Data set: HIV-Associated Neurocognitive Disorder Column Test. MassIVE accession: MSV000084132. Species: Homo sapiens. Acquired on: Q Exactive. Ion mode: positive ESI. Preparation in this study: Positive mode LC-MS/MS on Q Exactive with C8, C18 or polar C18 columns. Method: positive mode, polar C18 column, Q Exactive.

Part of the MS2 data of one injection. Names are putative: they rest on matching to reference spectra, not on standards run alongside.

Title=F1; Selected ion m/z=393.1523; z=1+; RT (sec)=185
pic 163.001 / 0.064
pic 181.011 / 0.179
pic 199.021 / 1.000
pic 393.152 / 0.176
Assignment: C18H26NaO8+; most likely C18H26O8 as [M+Na]+. No structure assigned. (p = 0.99).
Possible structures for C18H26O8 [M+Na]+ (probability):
- CC(C)c1cc(OC2OC(C(=O)O)C(O)C(O)C2O)cc(C(C)C)c1O (0.11)
- other (0.89)
Peak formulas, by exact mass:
- m/z 163.001 C6H4NaO4+
- m/z 181.011 C6H6NaO5+
- m/z 199.021 C6H8NaO6+
- m/z 393.152 C18H26NaO8+ (precursor)

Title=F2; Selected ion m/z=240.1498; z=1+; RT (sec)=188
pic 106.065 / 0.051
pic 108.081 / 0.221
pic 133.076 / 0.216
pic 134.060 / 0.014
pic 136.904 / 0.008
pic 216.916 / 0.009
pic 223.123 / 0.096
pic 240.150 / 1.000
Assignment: Neutral formula C15H17N3 ([M+H]+); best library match Ditolylguanidine, SMILES Cc1ccccc1N=C(N)Nc1ccccc1C.
Peak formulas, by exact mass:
- m/z 106.065 C7H8N+
- m/z 108.081 C7H10N+
- m/z 133.076 C8H9N2+
- m/z 223.123 C15H15N2+
- m/z 240.150 C15H18N3+ (precursor)

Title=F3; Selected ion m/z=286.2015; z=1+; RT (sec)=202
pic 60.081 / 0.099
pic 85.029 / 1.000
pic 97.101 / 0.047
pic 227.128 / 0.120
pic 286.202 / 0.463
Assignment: Ion formula C15H28NO4+; adduct and structure open. Likely class: Fatty Acyls. (p = 1.00).
Peak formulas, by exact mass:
- m/z 60.081 C3H10N+
- m/z 85.029 C4H5O2+
- m/z 97.101 C7H13+
- m/z 227.128 C12H19O4+
- m/z 286.202 C15H28NO4+ (precursor)

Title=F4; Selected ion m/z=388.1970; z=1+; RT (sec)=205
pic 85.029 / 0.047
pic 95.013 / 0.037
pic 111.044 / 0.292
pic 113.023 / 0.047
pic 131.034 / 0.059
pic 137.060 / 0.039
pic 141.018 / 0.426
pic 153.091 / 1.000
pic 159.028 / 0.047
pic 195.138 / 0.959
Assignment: C18H30NO8+; most likely C18H26O8 as [M+NH4]+. No structure assigned. (p = 0.98).
Possible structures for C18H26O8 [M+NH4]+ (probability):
- CC(C)c1cc(O)cc(C(C)C)c1OC1OC(C(=O)O)C(O)C(O)C1O (in silico) (0.09)
- CC(C)c1cc(OC2OC(C(=O)O)C(O)C(O)C2O)cc(C(C)C)c1O (0.08)
- other (0.83)
Peak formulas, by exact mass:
- m/z 85.029 C4H5O2+
- m/z 111.044 C6H7O2+
- m/z 113.023 C5H5O3+
- m/z 131.034 C5H7O4+
- m/z 141.018 C6H5O4+
- m/z 153.091 C9H13O2+
- m/z 159.028 C6H7O5+
- m/z 195.138 C12H19O2+

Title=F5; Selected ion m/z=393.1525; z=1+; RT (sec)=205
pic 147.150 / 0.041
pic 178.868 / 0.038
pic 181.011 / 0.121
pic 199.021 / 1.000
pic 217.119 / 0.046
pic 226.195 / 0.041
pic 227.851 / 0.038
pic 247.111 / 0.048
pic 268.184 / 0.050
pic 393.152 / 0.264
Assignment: Ion formula C18H26NaO8+; adduct and structure open. (p = 0.99).
Peak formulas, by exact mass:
- m/z 181.011 C6H6NaO5+
- m/z 199.021 C6H8NaO6+
- m/z 217.119 C12H18NaO2+
- m/z 393.152 C18H26NaO8+ (precursor)

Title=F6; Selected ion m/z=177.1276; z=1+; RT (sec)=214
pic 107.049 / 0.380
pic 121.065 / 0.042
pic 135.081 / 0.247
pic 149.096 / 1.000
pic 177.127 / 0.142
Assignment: Ion formula C12H17O+; adduct and structure open. (p = 1.00).
Peak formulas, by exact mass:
- m/z 107.049 C7H7O+
- m/z 121.065 C8H9O+
- m/z 135.081 C9H11O+
- m/z 149.096 C10H13O+
- m/z 177.127 C12H17O+ (precursor)

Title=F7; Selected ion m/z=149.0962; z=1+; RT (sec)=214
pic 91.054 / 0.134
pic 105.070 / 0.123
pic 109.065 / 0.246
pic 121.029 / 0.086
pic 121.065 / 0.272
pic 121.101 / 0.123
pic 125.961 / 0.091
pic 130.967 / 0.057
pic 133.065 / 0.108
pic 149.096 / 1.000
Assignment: Ion formula C10H13O+; adduct and structure open. (p = 1.00).
Peak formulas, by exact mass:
- m/z 91.054 C7H7+
- m/z 105.070 C8H9+
- m/z 109.065 C7H9O+
- m/z 121.065 C8H9O+
- m/z 121.101 C9H13+
- m/z 133.065 C9H9O+
- m/z 149.096 C10H13O+ (precursor)

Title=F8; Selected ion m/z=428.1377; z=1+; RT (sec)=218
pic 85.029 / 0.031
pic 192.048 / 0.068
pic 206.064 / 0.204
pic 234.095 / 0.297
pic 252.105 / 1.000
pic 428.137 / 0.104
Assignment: Tentative composition C19H26NO8S+. (p = 0.70).
Peak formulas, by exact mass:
- m/z 192.048 C10H10NOS+
- m/z 206.064 C11H12NOS+
- m/z 234.095 C13H16NOS+
- m/z 252.105 C13H18NO2S+
- m/z 428.137 C19H26NO8S+ (precursor)
